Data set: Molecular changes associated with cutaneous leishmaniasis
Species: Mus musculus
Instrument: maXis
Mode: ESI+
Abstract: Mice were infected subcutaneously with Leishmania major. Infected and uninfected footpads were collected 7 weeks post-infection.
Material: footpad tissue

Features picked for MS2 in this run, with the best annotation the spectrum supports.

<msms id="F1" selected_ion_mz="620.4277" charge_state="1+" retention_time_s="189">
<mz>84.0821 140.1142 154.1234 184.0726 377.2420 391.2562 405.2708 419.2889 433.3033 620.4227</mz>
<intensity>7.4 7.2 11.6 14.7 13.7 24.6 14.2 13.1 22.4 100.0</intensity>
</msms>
Level 3: PC 24:1 | C32H62NO8P | [M+H]+.
Assigned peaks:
- 620.4227 = C32H63NO8P+ (precursor)
- 184.0726 = C5H15NO4P+
- 154.1234 = C9H16NO+
- 84.0821 = C5H10N+

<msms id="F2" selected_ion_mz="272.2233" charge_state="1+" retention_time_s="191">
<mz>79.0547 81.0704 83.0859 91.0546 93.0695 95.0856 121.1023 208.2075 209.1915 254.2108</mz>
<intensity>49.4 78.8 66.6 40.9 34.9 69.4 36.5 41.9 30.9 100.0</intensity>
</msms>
Likely formula C15H29NO3 ([M+H]+, ion C15H30NO3+).
Chance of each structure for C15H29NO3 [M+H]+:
- 15-amino-15-oxopentadecanoic acid, NC(=O)CCCCCCCCCCCCCC(=O)O (in silico) (0.13)
- something else (0.87)
Assigned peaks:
- 254.2108 = C15H28NO2+ loss of H2O
- 209.1915 = C14H25O+ loss of CH5NO2
- 208.2075 = C14H26N+ loss of CH2O2 + H2O
- 121.1023 = C9H13+ loss of C6H17NO3
- 95.0856 = C7H11+ loss of C8H19NO3
- 93.0695 = C7H9+ loss of C8H21NO3
- 91.0546 = C7H7+ loss of C8H23NO3
- 83.0859 = C6H11+ loss of C9H19NO3
- 81.0704 = C6H9+ loss of C9H21NO3
- 79.0547 = C6H7+ loss of C9H23NO3

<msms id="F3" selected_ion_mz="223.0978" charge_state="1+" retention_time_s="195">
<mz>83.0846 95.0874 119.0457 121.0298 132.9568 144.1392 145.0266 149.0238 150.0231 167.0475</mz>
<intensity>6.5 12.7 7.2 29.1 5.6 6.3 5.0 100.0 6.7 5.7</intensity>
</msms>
Likely formula C12H14O4 ([M+H]+, ion C12H15O4+).
Chance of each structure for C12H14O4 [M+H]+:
- Diethyl phthalate, CCOC(=O)c1ccccc1C(=O)OCC (0.20)
- 1-O-methyl 2-O-propyl benzene-1,2-dicarboxylate, CCCOC(=O)c1ccccc1C(=O)OC (0.09)
- Monobutyl phthalate, CCCCOC(=O)c1ccccc1C(=O)O (0.08)
- something else (0.63)
Assigned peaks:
- 149.0238 = C8H5O3+ loss of C4H10O
- 121.0298 = C7H5O2+ loss of C5H10O2
- 95.0874 = C7H11+ loss of C5H4O4
- 83.0846 = C6H11+ loss of C6H4O4

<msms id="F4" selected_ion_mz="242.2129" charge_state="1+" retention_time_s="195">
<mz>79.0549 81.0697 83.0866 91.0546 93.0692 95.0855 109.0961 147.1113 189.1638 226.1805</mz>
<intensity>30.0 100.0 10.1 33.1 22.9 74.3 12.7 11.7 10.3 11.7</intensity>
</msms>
Composition C14H28NO2+; not identified further.
Assigned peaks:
- 226.1805 = C13H24NO2+ loss of CH4
- 189.1638 = C14H21+ loss of 2 H2O + NH3
- 95.0855 = C7H11+ loss of C7H17NO2
- 93.0692 = C7H9+ loss of C7H19NO2
- 91.0546 = C7H7+ loss of C7H21NO2
- 83.0866 = C6H11+ loss of C8H17NO2
- 81.0697 = C6H9+ loss of C8H19NO2
- 79.0549 = C6H7+ loss of C8H21NO2

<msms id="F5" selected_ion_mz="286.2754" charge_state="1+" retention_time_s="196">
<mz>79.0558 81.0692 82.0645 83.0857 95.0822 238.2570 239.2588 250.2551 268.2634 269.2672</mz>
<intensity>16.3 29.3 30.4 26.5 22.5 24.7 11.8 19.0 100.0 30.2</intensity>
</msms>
Composition C17H36NO2+; not identified further.
Assigned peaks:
- 268.2634 = C17H34NO+ loss of H2O
- 250.2551 = C17H32N+ loss of 2 H2O
- 83.0857 = C6H11+
- 82.0645 = C5H8N+
- 81.0692 = C6H9+
- 79.0558 = C6H7+

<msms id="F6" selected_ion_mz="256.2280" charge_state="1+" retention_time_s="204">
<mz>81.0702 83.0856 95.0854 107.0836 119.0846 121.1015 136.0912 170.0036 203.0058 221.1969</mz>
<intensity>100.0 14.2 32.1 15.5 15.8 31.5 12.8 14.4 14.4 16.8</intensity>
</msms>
Composition C15H30NO2+; not identified further.
Assigned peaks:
- 121.1015 = C9H13+ loss of C6H17NO2
- 119.0846 = C9H11+ loss of C6H19NO2
- 95.0854 = C7H11+ loss of C8H19NO2
- 83.0856 = C6H11+ loss of C9H19NO2
- 81.0702 = C6H9+ loss of C9H21NO2

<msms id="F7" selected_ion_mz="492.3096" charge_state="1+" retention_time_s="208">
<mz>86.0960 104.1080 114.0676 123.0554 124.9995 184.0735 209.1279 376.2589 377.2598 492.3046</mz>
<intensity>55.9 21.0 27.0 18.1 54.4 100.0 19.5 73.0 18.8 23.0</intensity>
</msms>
[M+H]+ of LPC 16:2, C24H46NO7P (rule-based lipid annotation).
Assigned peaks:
- 492.3046 = C24H47NO7P+ (precursor)
- 376.2589 = C19H39NO4P+ loss of C5H8O3
- 184.0735 = C5H15NO4P+
- 124.9995 = C2H6O4P+
- 104.1080 = C5H14NO+
- 86.0960 = C5H12N+

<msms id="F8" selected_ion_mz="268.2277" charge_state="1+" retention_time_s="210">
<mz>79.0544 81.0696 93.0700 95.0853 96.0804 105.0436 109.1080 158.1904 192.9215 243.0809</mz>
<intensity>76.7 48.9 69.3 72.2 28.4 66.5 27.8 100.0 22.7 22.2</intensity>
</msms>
Composition C16H30NO2+; not identified further.
Assigned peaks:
- 158.1904 = C10H24N+ loss of C6H6O2
- 96.0804 = C6H10N+ loss of C10H20O2
- 95.0853 = C7H11+ loss of C9H19NO2
- 93.0700 = C7H9+ loss of C9H21NO2
- 81.0696 = C6H9+ loss of C10H21NO2
- 79.0544 = C6H7+ loss of C10H23NO2
